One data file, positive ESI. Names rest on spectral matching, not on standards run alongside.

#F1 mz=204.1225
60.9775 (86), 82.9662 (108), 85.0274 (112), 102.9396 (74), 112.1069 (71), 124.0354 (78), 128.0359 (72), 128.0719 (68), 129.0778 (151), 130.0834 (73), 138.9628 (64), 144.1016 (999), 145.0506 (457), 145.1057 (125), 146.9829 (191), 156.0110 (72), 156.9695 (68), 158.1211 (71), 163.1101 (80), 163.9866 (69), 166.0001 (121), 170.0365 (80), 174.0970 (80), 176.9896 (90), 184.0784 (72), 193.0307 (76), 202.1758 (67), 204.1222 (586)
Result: Ion formula C9H18NO4+; adduct and structure open. Likely class: Carboxylic acids and derivatives. tR 0.3 min.
Peak assignments: 204.1222 = precursor; 144.1016 = C7H14NO2+ loss of C2H4O2; 85.0274 = C4H5O2+

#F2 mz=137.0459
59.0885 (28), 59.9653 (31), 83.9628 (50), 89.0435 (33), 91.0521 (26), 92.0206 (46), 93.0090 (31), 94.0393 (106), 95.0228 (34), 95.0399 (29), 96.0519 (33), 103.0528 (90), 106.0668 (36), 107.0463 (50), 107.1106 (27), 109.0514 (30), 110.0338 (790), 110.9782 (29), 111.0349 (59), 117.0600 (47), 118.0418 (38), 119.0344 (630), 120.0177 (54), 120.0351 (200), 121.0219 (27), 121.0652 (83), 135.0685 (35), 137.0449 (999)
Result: Likely formula C5H4N4O ([M+H]+, ion C5H5N4O+). tR 0.4 min.
Chance of each structure for C5H4N4O [M+H]+: 0.38 Allopurinol, Oc1ncnc2n[nH]cc12; 0.14 Hypoxanthine, Oc1ncnc2nc[nH]c12; 0.04 2-Hydroxypurine, O=c1ncc2[nH]cnc2[nH]1; 0.44 other
Peak assignments: 137.0449 = precursor; 119.0344 = C5H3N4+ loss of H2O; 110.0338 = C4H4N3O+ loss of HCN; 95.0228 = C4H3N2O+ loss of CH2N2; 94.0393 = C4H4N3+ loss of HNCO

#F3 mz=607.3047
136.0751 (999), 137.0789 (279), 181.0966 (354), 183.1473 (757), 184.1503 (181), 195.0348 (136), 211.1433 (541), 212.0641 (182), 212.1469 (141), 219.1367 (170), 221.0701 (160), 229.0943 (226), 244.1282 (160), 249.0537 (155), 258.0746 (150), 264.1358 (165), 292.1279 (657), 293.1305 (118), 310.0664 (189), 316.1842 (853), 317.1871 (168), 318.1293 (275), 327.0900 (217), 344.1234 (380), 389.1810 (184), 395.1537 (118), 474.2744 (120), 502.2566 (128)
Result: Likely formula C28H42N6O9 ([M+H]+, ion C28H43N6O9+). tR 2.6 min.
Chance of each structure for C28H42N6O9 [M+H]+: 0.08 CC(C)CC(NC(=O)C1CCCN1C(=O)C(CCC(N)=O)NC(=O)C(N)Cc1ccc(O)cc1)C(=O)NC(CO)C(=O)O (in silico); 0.05 CCC(C)C(NC(=O)C1CCCN1C(=O)C(CCC(N)=O)NC(=O)C(N)Cc1ccc(O)cc1)C(=O)NC(CO)C(=O)O (in silico); 0.87 other
Peak assignments: 502.2566 = C26H36N3O7+; 344.1234 = C17H18N3O5+; 292.1279 = C14H18N3O4+; 249.0537 = C16H9O3+; 244.1282 = C10H18N3O4+; 221.0701 = C14H9N2O+; 219.1367 = C14H19O2+; 211.1433 = C11H19N2O2+; 181.0966 = C9H13N2O2+; 136.0751 = C8H10NO+

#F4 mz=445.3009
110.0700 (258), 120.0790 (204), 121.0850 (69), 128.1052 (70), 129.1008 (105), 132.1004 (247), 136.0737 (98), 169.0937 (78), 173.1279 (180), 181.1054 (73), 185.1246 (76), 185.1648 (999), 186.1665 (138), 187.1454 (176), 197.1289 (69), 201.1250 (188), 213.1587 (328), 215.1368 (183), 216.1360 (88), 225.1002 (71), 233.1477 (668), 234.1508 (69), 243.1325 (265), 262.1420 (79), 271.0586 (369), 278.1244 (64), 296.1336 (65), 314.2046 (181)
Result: Likely formula C21H40N4O6 ([M+H]+, ion C21H41N4O6+). tR 4.0 min.
Peak assignments: 314.2046 = C15H28N3O4+; 243.1325 = C11H19N2O4+; 233.1477 = C10H21N2O4+; 225.1002 = C14H13N2O+; 215.1368 = C10H19N2O3+; 213.1587 = C11H21N2O2+; 197.1289 = C10H17N2O2+; 185.1648 = C10H21N2O+; 181.1054 = C7H17O5+; 173.1279 = C8H17N2O2+; 132.1004 = C6H14NO2+; 129.1008 = C6H13N2O+; 120.0790 = C8H10N+; 110.0700 = C5H8N3+

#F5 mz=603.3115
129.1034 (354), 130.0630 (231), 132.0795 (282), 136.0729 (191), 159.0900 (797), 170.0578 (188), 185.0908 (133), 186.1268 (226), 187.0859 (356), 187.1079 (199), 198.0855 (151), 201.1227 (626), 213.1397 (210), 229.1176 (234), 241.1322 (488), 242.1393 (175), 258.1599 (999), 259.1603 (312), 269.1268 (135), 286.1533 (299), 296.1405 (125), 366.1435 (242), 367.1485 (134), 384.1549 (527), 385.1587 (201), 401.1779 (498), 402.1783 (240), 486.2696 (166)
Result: Likely formula C29H42N6O8 ([M+H]+, ion C29H43N6O8+). tR 4.2 min.
Chance of each structure for C29H42N6O8 [M+H]+: 0.08 CCC(C)C(NC(=O)C(CC(=O)O)NC(=O)C(NC(=O)C(N)Cc1c[nH]c2ccccc12)C(C)C)C(=O)NC(C)C(=O)O (in silico); 0.07 CC(C)CC(NC(=O)C(CC(=O)O)NC(=O)C(NC(=O)C(N)Cc1c[nH]c2ccccc12)C(C)C)C(=O)NC(C)C(=O)O (in silico); 0.85 other
Peak assignments: 486.2696 = C25H36N5O5+; 384.1549 = C20H22N3O5+; 366.1435 = C20H20N3O4+; 286.1533 = C16H20N3O2+; 269.1268 = C16H17N2O2+; 258.1599 = C15H20N3O+; 241.1322 = C15H17N2O+; 213.1397 = C14H17N2+; 201.1227 = C9H17N2O3+; 198.0855 = C8H12N3O3+; 187.1079 = C8H15N2O3+; 187.0859 = C11H11N2O+; 186.1268 = C13H16N+; 185.0908 = C8H13N2O3+; 159.0900 = C10H11N2+; 132.0795 = C9H10N+

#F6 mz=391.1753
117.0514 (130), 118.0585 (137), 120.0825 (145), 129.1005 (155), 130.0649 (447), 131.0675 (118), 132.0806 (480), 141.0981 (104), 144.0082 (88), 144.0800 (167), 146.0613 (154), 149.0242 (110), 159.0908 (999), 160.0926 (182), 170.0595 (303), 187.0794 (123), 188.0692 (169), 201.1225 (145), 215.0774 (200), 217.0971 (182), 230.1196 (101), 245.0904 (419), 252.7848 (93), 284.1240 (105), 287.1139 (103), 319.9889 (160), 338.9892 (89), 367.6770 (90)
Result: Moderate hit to H-trp-trp-oh, c1cccc2[nH]cc(CC(N)C(=O)NC(Cc3c[nH]c4ccccc34)C(=O)O)c12; C22H22N4O3 as [M+H]+. The formula is firmer than the structure. tR 4.5 min.
Peak assignments: 287.1139 = C14H15N4O3+; 245.0904 = C13H13N2O3+; 217.0971 = C12H13N2O2+; 188.0692 = C11H10NO2+; 170.0595 = C11H8NO+; 159.0908 = C10H11N2+; 149.0242 = C8H5O3+; 144.0800 = C10H10N+; 132.0806 = C9H10N+; 130.0649 = C9H8N+

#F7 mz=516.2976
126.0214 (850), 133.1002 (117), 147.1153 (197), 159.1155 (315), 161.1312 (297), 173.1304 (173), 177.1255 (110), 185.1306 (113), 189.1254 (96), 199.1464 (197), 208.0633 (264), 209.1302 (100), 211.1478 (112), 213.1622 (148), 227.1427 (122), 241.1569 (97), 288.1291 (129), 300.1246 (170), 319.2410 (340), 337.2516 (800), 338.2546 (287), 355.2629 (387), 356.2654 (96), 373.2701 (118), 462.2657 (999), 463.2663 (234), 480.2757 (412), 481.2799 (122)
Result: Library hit: taurohyocholic acid; C26H45NO7S; [M+H]+; CC(CCC(=O)NCCS(=O)(=O)O)C1CCC2C3C(O)C(O)C4CC(O)CCC4(C)C3CCC12C. tR 4.9 min.
Peak assignments: 480.2757 = C26H42NO5S+ loss of 2 H2O; 462.2657 = C26H40NO4S+ loss of 3 H2O; 319.2410 = C24H31+; 300.1246 = C14H22NO4S+; 241.1569 = C17H21O+; 227.1427 = C16H19O+; 213.1622 = C16H21+; 211.1478 = C16H19+; 209.1302 = C16H17+; 208.0633 = C7H14NO4S+; 199.1464 = C15H19+; 189.1254 = C13H17O+; 185.1306 = C14H17+; 177.1255 = C12H17O+; 173.1304 = C13H17+; 161.1312 = C12H17+; 159.1155 = C12H15+; 147.1153 = C11H15+; 133.1002 = C10H13+; 126.0214 = C2H8NO3S+

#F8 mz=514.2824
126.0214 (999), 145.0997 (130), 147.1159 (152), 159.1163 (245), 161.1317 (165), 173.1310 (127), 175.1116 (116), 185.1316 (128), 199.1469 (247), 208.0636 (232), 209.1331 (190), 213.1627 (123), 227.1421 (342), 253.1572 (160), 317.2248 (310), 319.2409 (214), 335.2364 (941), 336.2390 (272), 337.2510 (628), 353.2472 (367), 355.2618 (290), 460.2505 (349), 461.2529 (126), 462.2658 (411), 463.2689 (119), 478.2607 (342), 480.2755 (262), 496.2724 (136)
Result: Ion formula C26H44NO7S+; adduct and structure open. Likely class: Steroids and steroid derivatives. tR 5.2 min.
Peak assignments: 496.2724 = C26H42NO6S+ loss of H2O; 478.2607 = C26H40NO5S+ loss of 2 H2O; 460.2505 = C26H38NO4S+ loss of 3 H2O; 337.2510 = C24H33O+; 319.2409 = C24H31+; 317.2248 = C24H29+; 253.1572 = C18H21O+; 227.1421 = C16H19O+; 213.1627 = C16H21+; 208.0636 = C7H14NO4S+; 199.1469 = C15H19+; 185.1316 = C14H17+; 175.1116 = C12H15O+; 173.1310 = C13H17+; 161.1317 = C12H17+; 159.1163 = C12H15+; 147.1159 = C11H15+; 145.0997 = C11H13+; 126.0214 = C2H8NO3S+

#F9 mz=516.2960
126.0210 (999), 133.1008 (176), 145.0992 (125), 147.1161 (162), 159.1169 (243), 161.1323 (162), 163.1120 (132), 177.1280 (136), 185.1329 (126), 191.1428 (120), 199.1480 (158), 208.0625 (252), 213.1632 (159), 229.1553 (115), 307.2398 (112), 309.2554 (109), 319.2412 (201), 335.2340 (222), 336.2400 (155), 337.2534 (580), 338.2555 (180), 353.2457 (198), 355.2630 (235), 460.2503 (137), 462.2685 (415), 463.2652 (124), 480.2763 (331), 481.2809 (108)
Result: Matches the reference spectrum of taurohyocholic acid. Formula C26H45NO7S, ion [M+H]+, structure CC(CCC(=O)NCCS(=O)(=O)O)C1CCC2C3C(O)C(O)C4CC(O)CCC4(C)C3CCC12C. Belongs to Lipids and lipid-like molecules / Steroids and steroid derivatives. tR 5.4 min.
Peak assignments: 480.2763 = C26H42NO5S+ loss of 2 H2O; 462.2685 = C26H40NO4S+ loss of 3 H2O; 309.2554 = C23H33+; 213.1632 = C16H21+; 208.0625 = C7H14NO4S+; 199.1480 = C15H19+; 191.1428 = C13H19O+; 185.1329 = C14H17+; 177.1280 = C12H17O+; 163.1120 = C11H15O+; 161.1323 = C12H17+; 159.1169 = C12H15+; 147.1161 = C11H15+; 145.0992 = C11H13+; 133.1008 = C10H13+; 126.0210 = C2H8NO3S+

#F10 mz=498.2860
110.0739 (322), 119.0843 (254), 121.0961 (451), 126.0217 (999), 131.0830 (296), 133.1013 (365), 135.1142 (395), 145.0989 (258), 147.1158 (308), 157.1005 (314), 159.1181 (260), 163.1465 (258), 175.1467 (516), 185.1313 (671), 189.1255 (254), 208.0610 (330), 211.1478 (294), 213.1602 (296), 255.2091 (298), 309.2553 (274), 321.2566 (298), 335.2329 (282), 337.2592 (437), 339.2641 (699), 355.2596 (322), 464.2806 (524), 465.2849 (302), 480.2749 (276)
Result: Ion formula probably C26H44NO6S+. tR 5.4 min.
Peak assignments: 480.2749 = C26H42NO5S+ loss of H2O; 355.2596 = C24H35O2+; 339.2641 = C24H35O+; 335.2329 = C24H31O+; 321.2566 = C24H33+; 309.2553 = C23H33+; 255.2091 = C19H27+; 211.1478 = C16H19+; 189.1255 = C13H17O+; 185.1313 = C14H17+; 175.1467 = C13H19+; 163.1465 = C12H19+; 159.1181 = C9H19S+; 157.1005 = C12H13+; 147.1158 = C11H15+; 133.1013 = C10H13+; 126.0217 = C2H8NO3S+; 119.0843 = C9H11+

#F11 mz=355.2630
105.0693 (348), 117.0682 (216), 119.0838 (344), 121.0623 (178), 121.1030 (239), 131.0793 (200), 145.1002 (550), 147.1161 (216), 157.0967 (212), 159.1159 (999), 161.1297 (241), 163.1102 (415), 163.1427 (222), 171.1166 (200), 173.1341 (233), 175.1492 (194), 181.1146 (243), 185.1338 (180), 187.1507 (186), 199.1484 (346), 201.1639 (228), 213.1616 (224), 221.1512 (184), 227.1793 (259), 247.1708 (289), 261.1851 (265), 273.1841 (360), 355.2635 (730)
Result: Ion formula C24H35O2+; adduct and structure open. Likely class: Steroids and steroid derivatives. tR 6.2 min.
Peak assignments: 355.2635 = precursor; 273.1841 = C18H25O2+ loss of C6H10; 261.1851 = C17H25O2+ loss of C7H10; 227.1793 = C17H23+; 221.1512 = C14H21O2+; 213.1616 = C16H21+; 201.1639 = C15H21+; 199.1484 = C15H19+; 171.1166 = C13H15+; 163.1102 = C11H15O+; 159.1159 = C12H15+; 147.1161 = C11H15+; 145.1002 = C11H13+; 119.0838 = C9H11+; 117.0682 = C9H9+; 105.0693 = C8H9+

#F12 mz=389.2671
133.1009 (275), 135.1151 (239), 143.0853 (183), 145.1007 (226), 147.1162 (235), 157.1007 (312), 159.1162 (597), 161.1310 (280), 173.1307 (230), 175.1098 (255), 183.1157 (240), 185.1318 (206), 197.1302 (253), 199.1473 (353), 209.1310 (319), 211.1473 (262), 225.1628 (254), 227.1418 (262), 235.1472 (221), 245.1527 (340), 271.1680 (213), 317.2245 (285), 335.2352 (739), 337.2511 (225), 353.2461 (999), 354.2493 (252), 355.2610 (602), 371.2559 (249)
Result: Ion formula C24H37O4+; adduct and structure open. Likely class: Steroids and steroid derivatives. tR 6.3 min.
Peak assignments: 371.2559 = C24H35O3+ loss of H2O; 353.2461 = C24H33O2+ loss of 2 H2O; 335.2352 = C24H31O+ loss of 3 H2O; 317.2245 = C24H29+ loss of H8O4; 271.1680 = C18H23O2+; 245.1527 = C16H21O2+; 227.1418 = C16H19O+; 225.1628 = C17H21+; 211.1473 = C16H19+; 209.1310 = C16H17+; 199.1473 = C15H19+; 197.1302 = C15H17+; 185.1318 = C14H17+; 183.1157 = C14H15+; 175.1098 = C12H15O+; 173.1307 = C13H17+; 161.1310 = C12H17+; 159.1162 = C12H15+; 157.1007 = C12H13+; 147.1162 = C11H15+; 145.1007 = C11H13+; 143.0853 = C11H11+; 135.1151 = C10H15+; 133.1009 = C10H13+

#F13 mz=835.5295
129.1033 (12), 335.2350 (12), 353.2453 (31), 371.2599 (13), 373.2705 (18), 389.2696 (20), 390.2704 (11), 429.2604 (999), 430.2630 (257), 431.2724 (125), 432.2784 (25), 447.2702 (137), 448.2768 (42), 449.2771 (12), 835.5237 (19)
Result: Ion formula C48H76NaO10+; adduct and structure open. Likely class: Steroids and steroid derivatives. tR 6.3 min.

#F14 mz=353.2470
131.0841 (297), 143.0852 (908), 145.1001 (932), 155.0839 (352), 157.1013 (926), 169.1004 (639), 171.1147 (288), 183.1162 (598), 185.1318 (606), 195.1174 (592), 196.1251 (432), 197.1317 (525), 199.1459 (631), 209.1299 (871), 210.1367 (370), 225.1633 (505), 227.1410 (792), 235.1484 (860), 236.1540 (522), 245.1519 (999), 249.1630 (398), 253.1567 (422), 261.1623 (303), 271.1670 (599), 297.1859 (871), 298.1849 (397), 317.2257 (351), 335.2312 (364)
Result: Ion formula C24H33O2+; adduct and structure open. Likely class: Steroids and steroid derivatives. May be an in-source fragment. Co-elutes with F12, which gives this ion as a fragment: possibly formed in the source. tR 6.3 min.
Peak assignments: 317.2257 = C24H29+ loss of 2 H2O; 297.1859 = C20H25O2+ loss of C4H8; 271.1670 = C18H23O2+ loss of C6H10; 253.1567 = C18H21O+; 249.1630 = C19H21+; 245.1519 = C16H21O2+; 235.1484 = C18H19+; 227.1410 = C16H19O+; 225.1633 = C17H21+; 209.1299 = C16H17+; 199.1459 = C15H19+; 197.1317 = C15H17+; 195.1174 = C15H15+; 185.1318 = C14H17+; 183.1162 = C14H15+; 171.1147 = C13H15+; 169.1004 = C13H13+; 157.1013 = C12H13+; 155.0839 = C12H11+; 145.1001 = C11H13+; 143.0852 = C11H11+; 131.0841 = C10H11+

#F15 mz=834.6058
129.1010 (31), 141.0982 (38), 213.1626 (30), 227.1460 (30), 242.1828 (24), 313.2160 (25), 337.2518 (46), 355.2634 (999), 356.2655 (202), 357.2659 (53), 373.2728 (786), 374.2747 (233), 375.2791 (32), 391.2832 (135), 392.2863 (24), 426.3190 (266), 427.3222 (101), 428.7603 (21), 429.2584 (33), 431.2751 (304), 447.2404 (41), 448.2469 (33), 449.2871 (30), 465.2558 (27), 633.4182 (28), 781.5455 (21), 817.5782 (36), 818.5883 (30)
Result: Ion formula C48H84NO10+; adduct and structure open. Likely class: Steroids and steroid derivatives. tR 6.9 min.
Peak assignments: 426.3190 = C24H44NO5+; 391.2832 = C24H39O4+; 373.2728 = C24H37O3+; 355.2634 = C24H35O2+; 337.2518 = C24H33O+

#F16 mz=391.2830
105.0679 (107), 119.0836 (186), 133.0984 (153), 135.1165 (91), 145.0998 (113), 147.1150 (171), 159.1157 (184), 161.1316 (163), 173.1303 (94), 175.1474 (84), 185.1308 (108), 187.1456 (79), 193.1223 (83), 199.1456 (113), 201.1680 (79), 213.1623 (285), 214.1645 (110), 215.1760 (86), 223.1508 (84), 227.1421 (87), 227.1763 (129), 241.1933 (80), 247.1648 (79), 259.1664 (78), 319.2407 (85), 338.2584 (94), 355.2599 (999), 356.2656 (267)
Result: Putatively cholic acid (C24H40O5, [M+H-H2O]+): C1CC2(C)C(CC1O)CC(O)C1C2CC(O)C2(C)C(C(C)CCC(=O)O)CCC12 Alternative with the same formula: Cygnocholic acid (CC(CCC(=O)O)C1CC(O)C2C3C(O)CC4CC(O)CCC4(C)C3CCC12C). Belongs to Lipids and lipid-like molecules / Steroids and steroid derivatives. tR 7.0 min.
Peak assignments: 355.2599 = C24H35O2+ loss of 2 H2O; 319.2407 = C24H31+ loss of H8O4; 259.1664 = C17H23O2+; 241.1933 = C18H25+; 227.1763 = C17H23+; 213.1623 = C16H21+; 199.1456 = C15H19+; 193.1223 = C12H17O2+; 185.1308 = C14H17+; 175.1474 = C13H19+; 173.1303 = C13H17+; 161.1316 = C12H17+; 159.1157 = C12H15+; 147.1150 = C11H15+; 145.0998 = C11H13+; 135.1165 = C10H15+; 119.0836 = C9H11+

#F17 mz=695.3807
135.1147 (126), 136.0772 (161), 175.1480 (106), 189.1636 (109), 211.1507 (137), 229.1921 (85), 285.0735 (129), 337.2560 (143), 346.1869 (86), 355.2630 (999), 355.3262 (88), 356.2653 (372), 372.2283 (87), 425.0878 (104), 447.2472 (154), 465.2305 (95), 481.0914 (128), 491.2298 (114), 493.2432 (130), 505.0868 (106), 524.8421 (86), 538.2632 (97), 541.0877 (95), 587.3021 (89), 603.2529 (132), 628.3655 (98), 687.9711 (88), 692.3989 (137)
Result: Ion C39H48FN8O3+; neutral C39H47FN8O3, RDBE 20; structure open. tR 7.0 min.
Peak assignments: 628.3655 = C37H47FN5O3+ loss of C2HN3; 587.3021 = C37H39N4O3+; 425.0878 = C21H10FN8O2+; 337.2560 = C18H33N4O2+; 136.0772 = C5H11FNO2+

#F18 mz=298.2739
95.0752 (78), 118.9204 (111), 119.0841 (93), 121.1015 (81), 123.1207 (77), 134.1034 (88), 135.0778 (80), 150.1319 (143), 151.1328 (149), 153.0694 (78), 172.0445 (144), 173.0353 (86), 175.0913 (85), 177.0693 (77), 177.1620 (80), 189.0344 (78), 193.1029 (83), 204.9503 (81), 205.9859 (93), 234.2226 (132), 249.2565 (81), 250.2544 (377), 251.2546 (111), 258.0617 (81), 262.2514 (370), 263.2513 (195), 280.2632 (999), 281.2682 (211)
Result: Ion formula C18H36NO2+; adduct and structure open. tR 7.7 min.
Peak assignments: 280.2632 = C18H34NO+ loss of H2O; 262.2514 = C18H32N+ loss of 2 H2O; 234.2226 = C16H28N+ loss of C2H8O2; 121.1015 = C9H13+; 119.0841 = C9H11+

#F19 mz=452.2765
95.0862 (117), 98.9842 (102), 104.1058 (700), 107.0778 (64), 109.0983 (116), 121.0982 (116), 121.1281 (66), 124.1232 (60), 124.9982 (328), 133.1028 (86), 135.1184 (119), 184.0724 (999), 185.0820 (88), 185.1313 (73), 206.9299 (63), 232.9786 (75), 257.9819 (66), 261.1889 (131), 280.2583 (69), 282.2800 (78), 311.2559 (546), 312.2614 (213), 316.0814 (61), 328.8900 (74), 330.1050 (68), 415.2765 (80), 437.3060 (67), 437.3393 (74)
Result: Ion formula C21H43NO7P+; adduct and structure open. tR 8.0 min.
Peak assignments: 311.2559 = C19H35O3+; 282.2800 = C18H36NO+; 185.1313 = C14H17+; 184.0724 = C5H15NO4P+; 124.9982 = C2H6O4P+; 104.1058 = C5H14NO+; 98.9842 = H4O4P+; 95.0862 = C7H11+

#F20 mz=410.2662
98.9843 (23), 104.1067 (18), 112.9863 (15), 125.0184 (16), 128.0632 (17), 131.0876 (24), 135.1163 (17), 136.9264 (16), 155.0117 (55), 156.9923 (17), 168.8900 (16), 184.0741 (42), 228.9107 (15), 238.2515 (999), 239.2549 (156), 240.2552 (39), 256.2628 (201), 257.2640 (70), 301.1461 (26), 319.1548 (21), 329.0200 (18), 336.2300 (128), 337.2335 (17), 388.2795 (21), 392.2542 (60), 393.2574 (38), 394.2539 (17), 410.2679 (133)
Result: Ion formula C19H41NO6P+; adduct and structure open. Likely class: Glycerophospholipids. tR 8.1 min.
Peak assignments: 410.2679 = precursor; 392.2542 = C19H39NO5P+ loss of H2O; 336.2300 = C16H35NO4P+ loss of C3H6O2; 256.2628 = C16H34NO+; 238.2515 = C16H32N+

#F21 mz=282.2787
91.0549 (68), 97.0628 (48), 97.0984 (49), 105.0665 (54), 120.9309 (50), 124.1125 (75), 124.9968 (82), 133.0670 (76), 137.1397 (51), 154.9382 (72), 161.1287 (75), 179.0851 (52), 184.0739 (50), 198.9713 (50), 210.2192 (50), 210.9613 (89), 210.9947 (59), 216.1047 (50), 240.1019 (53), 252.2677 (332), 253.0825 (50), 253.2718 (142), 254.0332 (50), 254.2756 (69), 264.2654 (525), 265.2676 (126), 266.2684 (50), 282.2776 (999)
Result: Ion formula C18H36NO+; adduct and structure open. tR 8.2 min.
Peak assignments: 282.2776 = precursor; 264.2654 = C18H34N+ loss of H2O; 252.2677 = C17H34N+ loss of CH2O; 210.2192 = C14H28N+ loss of C4H8O; 124.1125 = C8H14N+; 91.0549 = C7H7+

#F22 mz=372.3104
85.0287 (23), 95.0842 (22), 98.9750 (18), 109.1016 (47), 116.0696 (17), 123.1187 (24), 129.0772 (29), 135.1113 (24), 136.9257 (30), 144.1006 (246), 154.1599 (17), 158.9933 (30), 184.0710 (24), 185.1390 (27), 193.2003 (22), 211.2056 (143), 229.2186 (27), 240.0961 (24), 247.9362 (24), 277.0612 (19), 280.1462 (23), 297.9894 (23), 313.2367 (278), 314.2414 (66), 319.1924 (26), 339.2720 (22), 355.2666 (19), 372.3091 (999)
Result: Ion formula C21H42NO4+; adduct and structure open. tR 8.4 min.
Peak assignments: 372.3091 = precursor; 313.2367 = C18H33O4+ loss of C3H9N; 211.2056 = C14H27O+; 144.1006 = C7H14NO2+; 116.0696 = C5H10NO2+; 109.1016 = C8H13+; 95.0842 = C7H11+; 85.0287 = C4H5O2+

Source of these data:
Organism or sample type: Mus musculus
Acquired on: maXis
Study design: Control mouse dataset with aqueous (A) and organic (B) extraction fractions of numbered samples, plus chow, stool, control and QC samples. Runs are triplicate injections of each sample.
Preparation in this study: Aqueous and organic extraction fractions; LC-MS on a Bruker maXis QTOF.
Extract: aqueous
Study: Mouse dataset
Tags: Mouse
MassIVE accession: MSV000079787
